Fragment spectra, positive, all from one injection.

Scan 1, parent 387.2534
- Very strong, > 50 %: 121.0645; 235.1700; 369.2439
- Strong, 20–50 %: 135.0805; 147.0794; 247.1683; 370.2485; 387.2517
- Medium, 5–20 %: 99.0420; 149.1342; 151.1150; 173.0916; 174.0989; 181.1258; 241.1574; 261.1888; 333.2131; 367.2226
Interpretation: Ion formula C24H35O4+; adduct and structure open. Class: Steroids and steroid derivatives. It comes off at 4.6 min.
Fragment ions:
m/z 387.2517 precursor
m/z 369.2439 C24H33O3+
m/z 247.1683 C16H23O2+
m/z 241.1574 C17H21O+
m/z 235.1700 C15H23O2+
m/z 147.0794 C10H11O+
m/z 135.0805 C9H11O+
m/z 121.0645 C8H9O+
Structure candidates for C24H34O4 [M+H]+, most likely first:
CC(=O)C1(C(C)C(O)O)CCC2C3CCC4=CC(=O)C=CC4(C)C3CCC21C 4%
12alpha-Hydroxy-3-oxochola-1,4-dien-24-oic Acid, CC(CCC(=O)O)C1CCC2C3CCC4=CC(=O)C=CC4(C)C3CC(O)C12C 4%
CCC(=O)C1(O)CCC2C1(C)CC(O)C1(C)C3(C)C=CC(=O)C=C3CCC21C 3%
other 89%

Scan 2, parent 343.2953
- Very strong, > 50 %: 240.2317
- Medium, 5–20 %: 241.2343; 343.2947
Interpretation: Ion formula C19H39N2O3+; adduct and structure open. Class: Carboxylic acids and derivatives. It comes off at 4.6 min.
Fragment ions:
m/z 343.2947 precursor
m/z 240.2317 C15H30NO+

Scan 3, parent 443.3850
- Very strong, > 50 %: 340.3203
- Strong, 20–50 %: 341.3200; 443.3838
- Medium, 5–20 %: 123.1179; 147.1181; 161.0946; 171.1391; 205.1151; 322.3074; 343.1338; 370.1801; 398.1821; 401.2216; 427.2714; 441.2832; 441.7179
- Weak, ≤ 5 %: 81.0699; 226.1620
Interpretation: Unassigned. It comes off at 4.9 min.

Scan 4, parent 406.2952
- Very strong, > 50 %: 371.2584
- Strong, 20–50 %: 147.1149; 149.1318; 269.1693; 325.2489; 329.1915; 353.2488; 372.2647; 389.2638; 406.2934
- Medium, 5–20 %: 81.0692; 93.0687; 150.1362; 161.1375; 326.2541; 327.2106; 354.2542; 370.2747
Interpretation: Ion formula C24H40NO4+; adduct and structure open. It comes off at 5.1 min.
Fragment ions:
m/z 406.2934 precursor
m/z 371.2584 C24H35O3+
m/z 370.2747 C24H36NO2+
m/z 353.2488 C24H33O2+
m/z 149.1318 C11H17+
m/z 93.0687 C7H9+
m/z 81.0692 C6H9+
Structure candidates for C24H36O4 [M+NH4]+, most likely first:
3,12-Diketocholanic acid, CC(CCC(=O)O)C1CCC2C3CCC4CC(=O)CCC4(C)C3CC(=O)C12C 24%
3,7-Diketocholanic acid, CC(CCC(=O)O)C1CCC2C3C(=O)CC4CC(=O)CCC4(C)C3CCC12C 7%
7alpha-hydroxy-3-oxochol-4-en-24-oate, CC(CCC(=O)O)C1CCC2C3C(O)CC4=CC(=O)CCC4(C)C3CCC12C 6%
3,6-Diketocholanic acid, CC(CCC(=O)O)C1CCC2C3CC(=O)C4CC(=O)CCC4(C)C3CCC12C 4%
other 59%

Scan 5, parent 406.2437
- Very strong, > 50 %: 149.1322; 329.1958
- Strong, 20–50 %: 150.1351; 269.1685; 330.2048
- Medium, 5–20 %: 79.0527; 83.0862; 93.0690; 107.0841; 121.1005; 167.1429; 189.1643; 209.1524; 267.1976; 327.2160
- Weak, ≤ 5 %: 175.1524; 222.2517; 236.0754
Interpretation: Ion C19H36NO8+, likely [M+NH4]+ of C19H32O8; structure open. Class: Carboxylic acids and derivatives. It comes off at 5.2 min.
Fragment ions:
m/z 329.1958 C17H29O6+
m/z 327.2160 C18H31O5+
m/z 209.1524 C13H21O2+
m/z 189.1643 C14H21+
m/z 167.1429 C11H19O+
m/z 149.1322 C11H17+
m/z 121.1005 C9H13+
m/z 93.0690 C7H9+
m/z 83.0862 C6H11+

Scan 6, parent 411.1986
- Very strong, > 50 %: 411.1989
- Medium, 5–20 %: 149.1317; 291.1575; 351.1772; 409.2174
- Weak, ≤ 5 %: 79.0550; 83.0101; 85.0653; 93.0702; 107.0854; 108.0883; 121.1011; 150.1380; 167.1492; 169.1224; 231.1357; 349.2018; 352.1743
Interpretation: Ion C19H32NaO8+, likely [M+Na]+ of C19H32O8; structure open. Class: Carboxylic acids and derivatives. It comes off at 5.2 min.
Fragment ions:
m/z 411.1989 precursor
m/z 351.1772 C17H28NaO6+
m/z 231.1357 C13H20NaO2+
m/z 169.1224 C10H17O2+
m/z 149.1317 C11H17+
m/z 121.1011 C9H13+
m/z 107.0854 C8H11+
m/z 93.0702 C7H9+
m/z 85.0653 C5H9O+
m/z 83.0101 C2H4NaO2+
m/z 79.0550 C6H7+

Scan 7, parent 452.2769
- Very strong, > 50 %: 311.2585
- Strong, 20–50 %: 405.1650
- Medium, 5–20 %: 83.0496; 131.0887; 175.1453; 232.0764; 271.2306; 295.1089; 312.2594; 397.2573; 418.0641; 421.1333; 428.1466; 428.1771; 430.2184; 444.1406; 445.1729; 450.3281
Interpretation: [M+H]+ of LPE 16:1, C21H42NO7P (rule-based lipid annotation). It comes off at 5.3 min.
Fragment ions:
m/z 311.2585 C19H35O3+
m/z 83.0496 C5H7O+

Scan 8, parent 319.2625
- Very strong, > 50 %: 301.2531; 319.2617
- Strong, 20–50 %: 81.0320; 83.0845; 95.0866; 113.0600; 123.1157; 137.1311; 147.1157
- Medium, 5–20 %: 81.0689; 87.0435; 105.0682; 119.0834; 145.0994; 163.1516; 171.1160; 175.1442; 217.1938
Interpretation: Ion formula C21H35O2+; adduct and structure open. It comes off at 5.4 min.
Fragment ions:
m/z 319.2617 precursor
m/z 301.2531 C21H33O+
m/z 217.1938 C16H25+
m/z 171.1160 C13H15+
m/z 147.1157 C11H15+
m/z 137.1311 C10H17+
m/z 123.1157 C9H15+
m/z 113.0600 C6H9O2+
m/z 87.0435 C4H7O2+
m/z 83.0845 C6H11+
m/z 81.0689 C6H9+
Structure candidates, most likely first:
3alpha-hydroxy-5alpha-pregnan-20-one, CC(=O)C1CCC2C3CCC4CC(O)CCC4(C)C3CCC12C as [M+H]+ 30%
CC12CCCCC1CCC1C2CCC2(C)C1CCC21OCCO1 as [M+H]+ 8%
Pregnanetriol, CC(O)C1(O)CCC2C3CCC4CC(O)CCC4(C)C3CCC21C as [M+H-H2O]+ 5%
15-Phenylpentadecanoic acid, O=C(O)CCCCCCCCCCCCCCc1ccccc1 as [M+H]+ 3%
other 54%

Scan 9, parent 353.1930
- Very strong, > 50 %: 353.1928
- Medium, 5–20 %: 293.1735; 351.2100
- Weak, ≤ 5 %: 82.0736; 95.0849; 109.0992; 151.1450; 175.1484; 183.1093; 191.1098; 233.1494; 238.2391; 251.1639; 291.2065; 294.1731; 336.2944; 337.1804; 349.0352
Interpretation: Ion formula C17H30NaO6+; adduct and structure open. It comes off at 5.5 min.
Fragment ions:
m/z 353.1928 precursor
m/z 251.1639 C15H23O3+
m/z 233.1494 C13H22NaO2+
m/z 175.1484 C13H19+
m/z 95.0849 C7H11+

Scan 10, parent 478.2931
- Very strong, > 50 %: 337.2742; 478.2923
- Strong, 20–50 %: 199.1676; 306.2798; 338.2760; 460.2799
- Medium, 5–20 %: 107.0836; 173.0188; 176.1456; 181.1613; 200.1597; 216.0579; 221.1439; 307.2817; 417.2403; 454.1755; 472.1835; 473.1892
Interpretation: Fragments are those of a lysophosphatidylethanolamine. Mass fits LPE 18:2, C23H44NO7P, as [M+H]+. It comes off at 5.6 min.
Fragment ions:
m/z 478.2923 precursor
m/z 460.2799 C23H43NO6P+
m/z 417.2403 C21H38O6P+
m/z 337.2742 C21H37O3+
m/z 306.2798 C20H36NO+
m/z 199.1676 C12H23O2+

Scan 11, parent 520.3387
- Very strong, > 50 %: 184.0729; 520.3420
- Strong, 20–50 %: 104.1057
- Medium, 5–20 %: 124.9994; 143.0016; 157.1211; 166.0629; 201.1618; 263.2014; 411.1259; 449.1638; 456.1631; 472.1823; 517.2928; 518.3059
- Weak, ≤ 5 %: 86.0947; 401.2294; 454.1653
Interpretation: lysophosphatidylcholine; LPC 18:2; C26H50NO7P; [M+H]+. It comes off at 5.6 min.
Fragment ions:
m/z 520.3420 precursor
m/z 263.2014 C17H27O2+
m/z 184.0729 C5H15NO4P+
m/z 166.0629 C5H13NO3P+
m/z 157.1211 C9H17O2+
m/z 124.9994 C2H6O4P+

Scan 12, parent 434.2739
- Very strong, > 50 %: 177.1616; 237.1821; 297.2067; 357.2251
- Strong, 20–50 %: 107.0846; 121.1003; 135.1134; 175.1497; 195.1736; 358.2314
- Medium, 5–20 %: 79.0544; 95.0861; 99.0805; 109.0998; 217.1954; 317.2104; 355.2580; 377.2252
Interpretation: Ion C21H40NO8+, likely [M+NH4]+ of C21H36O8; structure open. Class: Carboxylic acids and derivatives. It comes off at 5.7 min.
Fragment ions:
m/z 357.2251 C19H33O6+
m/z 317.2104 C20H29O3+
m/z 297.2067 C17H29O4+
m/z 217.1954 C16H25+
m/z 195.1736 C13H23O+
m/z 121.1003 C9H13+
m/z 107.0846 C8H11+
m/z 99.0805 C6H11O+
m/z 95.0861 C7H11+
m/z 79.0544 C6H7+
Structure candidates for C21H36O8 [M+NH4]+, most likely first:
[7-acetyloxy-4,4-bis(3-acetyloxypropyl)heptyl] acetate, CC(=O)OCCCC(CCCOC(C)=O)(CCCOC(C)=O)CCCOC(C)=O 7%
[(2S,3S,4R)-2,3,4-triacetyloxytridecyl] acetate, CCCCCCCCCC(OC(C)=O)C(OC(C)=O)C(COC(C)=O)OC(C)=O 5%
other 88%

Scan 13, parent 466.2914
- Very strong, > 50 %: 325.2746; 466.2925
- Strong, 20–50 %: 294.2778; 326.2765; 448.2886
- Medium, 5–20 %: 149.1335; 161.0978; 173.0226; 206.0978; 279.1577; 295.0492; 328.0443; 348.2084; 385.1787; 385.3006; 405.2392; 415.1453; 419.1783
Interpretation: Fragments are those of a lysophosphatidylethanolamine. Mass fits LPE 17:1, C22H44NO7P, as [M+H]+. It comes off at 5.7 min.
Fragment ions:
m/z 466.2925 precursor
m/z 405.2392 C20H38O6P+
m/z 325.2746 C20H37O3+
m/z 294.2778 C19H36NO+

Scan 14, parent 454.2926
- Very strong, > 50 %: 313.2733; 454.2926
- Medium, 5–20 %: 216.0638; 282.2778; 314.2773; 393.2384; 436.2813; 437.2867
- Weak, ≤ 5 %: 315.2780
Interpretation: LPE 16:0, C21H44NO7P, [M+H]+; lysophosphatidylethanolamine by its class-specific fragments. It comes off at 5.8 min.
Fragment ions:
m/z 454.2926 precursor
m/z 436.2813 C21H43NO6P+
m/z 393.2384 C19H38O6P+
m/z 313.2733 C19H37O3+
m/z 282.2778 C18H36NO+

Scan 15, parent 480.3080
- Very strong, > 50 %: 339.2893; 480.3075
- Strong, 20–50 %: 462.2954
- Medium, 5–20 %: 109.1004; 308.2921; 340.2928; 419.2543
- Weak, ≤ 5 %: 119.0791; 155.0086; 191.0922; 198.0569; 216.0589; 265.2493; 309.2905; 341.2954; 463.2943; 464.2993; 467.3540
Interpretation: LPE 18:1, C23H46NO7P, [M+H]+; lysophosphatidylethanolamine by its class-specific fragments. It comes off at 5.9 min.
Fragment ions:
m/z 480.3075 precursor
m/z 462.2954 C23H45NO6P+
m/z 419.2543 C21H40O6P+
m/z 339.2893 C21H39O3+
m/z 109.1004 C8H13+

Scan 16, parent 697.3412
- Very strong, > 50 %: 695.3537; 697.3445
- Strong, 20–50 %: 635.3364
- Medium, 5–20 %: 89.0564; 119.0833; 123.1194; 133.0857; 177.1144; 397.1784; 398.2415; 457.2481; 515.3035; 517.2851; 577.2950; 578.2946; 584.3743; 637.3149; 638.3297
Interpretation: No annotation. It comes off at 5.9 min.

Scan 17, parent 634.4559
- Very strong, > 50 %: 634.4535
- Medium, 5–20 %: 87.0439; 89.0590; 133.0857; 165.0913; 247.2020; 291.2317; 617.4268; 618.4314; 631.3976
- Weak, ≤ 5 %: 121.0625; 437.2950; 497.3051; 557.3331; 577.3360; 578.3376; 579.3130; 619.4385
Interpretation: Ion formula C33H64NO10+; adduct and structure open. It comes off at 6.4 min.
Fragment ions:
m/z 634.4535 precursor
m/z 617.4268 C33H61O10+
m/z 291.2317 C19H31O2+
m/z 165.0913 C10H13O2+
m/z 133.0857 C6H13O3+
m/z 89.0590 C4H9O2+
m/z 87.0439 C4H7O2+

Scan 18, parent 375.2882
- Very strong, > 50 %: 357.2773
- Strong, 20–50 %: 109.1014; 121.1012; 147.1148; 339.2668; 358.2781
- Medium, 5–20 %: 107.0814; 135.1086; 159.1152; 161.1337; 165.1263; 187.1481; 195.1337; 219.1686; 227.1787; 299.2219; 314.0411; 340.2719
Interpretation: Ion formula C24H39O3+; adduct and structure open. Class: Steroids and steroid derivatives. It comes off at 6.4 min.
Fragment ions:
m/z 357.2773 C24H37O2+
m/z 339.2668 C24H35O+
m/z 227.1787 C17H23+
m/z 187.1481 C14H19+
m/z 165.1263 C11H17O+
m/z 121.1012 C9H13+
m/z 109.1014 C8H13+

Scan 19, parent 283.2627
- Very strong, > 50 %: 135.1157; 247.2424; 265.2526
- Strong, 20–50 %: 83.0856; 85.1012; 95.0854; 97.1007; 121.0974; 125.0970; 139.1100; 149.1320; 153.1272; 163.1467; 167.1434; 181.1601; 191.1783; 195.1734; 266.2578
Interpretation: Ion formula C18H35O2+; adduct and structure open. It comes off at 6.4 min.
Fragment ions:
m/z 265.2526 C18H33O+
m/z 247.2424 C18H31+
m/z 195.1734 C13H23O+
m/z 167.1434 C11H19O+
m/z 153.1272 C10H17O+
m/z 149.1320 C11H17+
m/z 135.1157 C10H15+
m/z 97.1007 C7H13+
m/z 95.0854 C7H11+
m/z 85.1012 C6H13+
m/z 83.0856 C6H11+

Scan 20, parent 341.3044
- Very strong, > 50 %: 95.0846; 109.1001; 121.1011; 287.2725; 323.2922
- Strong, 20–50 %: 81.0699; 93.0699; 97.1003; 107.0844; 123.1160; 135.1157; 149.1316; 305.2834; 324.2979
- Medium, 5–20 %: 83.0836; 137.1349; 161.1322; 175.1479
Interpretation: Ion C21H41O3+, likely [M+H]+ of C21H40O3; structure open. It comes off at 6.6 min.
Fragment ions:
m/z 323.2922 C21H39O2+
m/z 305.2834 C21H37O+
m/z 287.2725 C21H35+
m/z 175.1479 C13H19+
m/z 161.1322 C12H17+
m/z 149.1316 C11H17+
m/z 135.1157 C10H15+
m/z 123.1160 C9H15+
m/z 121.1011 C9H13+
m/z 109.1001 C8H13+
m/z 107.0844 C8H11+
m/z 97.1003 C7H13+
m/z 95.0846 C7H11+
m/z 93.0699 C7H9+
m/z 81.0699 C6H9+
Structure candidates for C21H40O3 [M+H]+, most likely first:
henicosa-12,15-diene-1,2,4-triol, CCCCCC=CCC=CCCCCCCCC(O)CC(O)CO 27%
henicosa-12,15-diene-1,2,3-triol, CCCCCC=CCC=CCCCCCCCCC(O)C(O)CO 5%
other 68%

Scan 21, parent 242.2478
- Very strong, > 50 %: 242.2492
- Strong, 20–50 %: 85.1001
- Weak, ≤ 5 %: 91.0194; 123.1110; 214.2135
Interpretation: Ion formula C15H32NO+; adduct and structure open. It comes off at 6.9 min.
Fragment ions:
m/z 242.2492 precursor
m/z 85.1001 C6H13+

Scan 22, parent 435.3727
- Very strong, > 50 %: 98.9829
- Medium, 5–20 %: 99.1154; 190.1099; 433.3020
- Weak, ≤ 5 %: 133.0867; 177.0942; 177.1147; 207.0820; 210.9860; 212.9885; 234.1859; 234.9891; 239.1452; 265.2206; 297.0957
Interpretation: No confident match or formula. It comes off at 8.1 min.

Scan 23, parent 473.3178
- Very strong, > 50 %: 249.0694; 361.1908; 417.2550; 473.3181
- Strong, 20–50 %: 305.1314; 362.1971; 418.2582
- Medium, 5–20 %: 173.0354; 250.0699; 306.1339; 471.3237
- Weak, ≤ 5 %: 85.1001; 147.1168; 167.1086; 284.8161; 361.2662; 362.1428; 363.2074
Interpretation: Ion C29H46O3P+, likely [M+H]+ of C29H45O3P; structure open. Class: Benzene and substituted derivatives. It comes off at 8.4 min.
Fragment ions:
m/z 473.3181 precursor
m/z 417.2550 C25H38O3P+
m/z 361.1908 C21H30O3P+
m/z 305.1314 C17H22O3P+
m/z 173.0354 C7H10O3P+
Structure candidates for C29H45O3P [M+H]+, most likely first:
CC(C)(C)c1ccc(OP(C)(=O)Oc2ccc(C(C)(C)C)cc2C(C)(C)C)c(C(C)(C)C)c1 25%
bis(2,4-ditert-butylphenyl) methyl phosphite, COP(Oc1ccc(C(C)(C)C)cc1C(C)(C)C)Oc1ccc(C(C)(C)C)cc1C(C)(C)C 14%
Cc1cc(C(C)(C)C)c(OP(O)Oc2ccc(C(C)(C)C)cc2C(C)(C)C)c(C(C)(C)C)c1 11%
other 50%

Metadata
Species: Homo sapiens
Instrument: maXis
Study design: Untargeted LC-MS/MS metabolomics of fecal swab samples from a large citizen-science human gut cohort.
Material: feces
Extract: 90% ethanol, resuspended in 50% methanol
Clinical group: healthy
Project: AmericanGut3K dataset
Keywords: Fecal
